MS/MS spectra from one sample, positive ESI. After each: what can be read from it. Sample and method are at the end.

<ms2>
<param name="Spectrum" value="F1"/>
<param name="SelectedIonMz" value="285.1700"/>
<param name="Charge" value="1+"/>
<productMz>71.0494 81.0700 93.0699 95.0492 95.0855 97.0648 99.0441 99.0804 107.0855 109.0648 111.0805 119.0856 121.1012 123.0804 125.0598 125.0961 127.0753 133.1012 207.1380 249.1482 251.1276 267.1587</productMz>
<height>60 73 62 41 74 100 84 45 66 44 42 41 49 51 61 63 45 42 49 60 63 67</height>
<ion>"C4H7O+" "C6H9+" "C7H9+" "C6H7O+" "C7H11+" "C6H9O+" "C5H7O2+" "C6H11O+" "C8H11+" "C7H9O+" "C7H11O+" "C9H11+" "" "" "C7H9O2+" "" "C7H11O2+" "" "C13H19O2+" "C15H21O3+" "C14H19O4+" "C15H23O4+"</ion>
</ms2>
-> The ion is C15H25O5+. Eluted at 166 s.

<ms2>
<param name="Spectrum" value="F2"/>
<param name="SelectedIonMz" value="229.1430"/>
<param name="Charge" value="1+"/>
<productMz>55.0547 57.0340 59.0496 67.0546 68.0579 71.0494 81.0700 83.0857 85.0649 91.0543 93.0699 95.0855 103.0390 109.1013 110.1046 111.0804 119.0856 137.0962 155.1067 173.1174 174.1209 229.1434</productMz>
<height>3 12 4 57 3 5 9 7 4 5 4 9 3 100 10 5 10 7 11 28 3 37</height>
<ion>"" "C3H5O+" "C3H7O+" "C5H7+" "" "C4H7O+" "C6H9+" "C6H11+" "" "C7H7+" "C7H9+" "C7H11+" "" "C8H13+" "" "C7H11O+" "C9H11+" "C9H13O+" "C9H15O2+" "C9H17O3+" "" "C12H21O4+ (precursor)"</ion>
</ms2>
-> The ion is C12H21O4+. Eluted at 167 s.

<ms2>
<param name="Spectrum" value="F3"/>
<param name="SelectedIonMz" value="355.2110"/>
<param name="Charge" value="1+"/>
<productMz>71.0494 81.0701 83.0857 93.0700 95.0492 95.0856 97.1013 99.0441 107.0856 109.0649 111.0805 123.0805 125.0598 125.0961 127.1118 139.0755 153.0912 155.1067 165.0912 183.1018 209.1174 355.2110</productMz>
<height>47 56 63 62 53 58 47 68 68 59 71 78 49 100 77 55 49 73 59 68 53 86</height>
<ion>"C4H7O+" "C6H9+" "C6H11+" "C7H9+" "C6H7O+" "C7H11+" "C7H13+" "C5H7O2+" "C8H11+" "C7H9O+" "C7H11O+" "" "C7H9O2+" "" "C8H15O+" "C8H11O2+" "C9H13O2+" "C9H15O2+" "C10H13O2+" "C10H15O3+" "C12H17O3+" "C19H31O6+ (precursor)"</ion>
</ms2>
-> Ion formula probably C19H31O6+. Eluted at 167 s.

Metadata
Species: Homo sapiens
Acquired on: Q Exactive
Material: oral cavity swab
Extract: ethanol-water (9:1)
Method: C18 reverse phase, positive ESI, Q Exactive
Time: day 1
Keywords: SEED, untargeted metabolomics, fecal
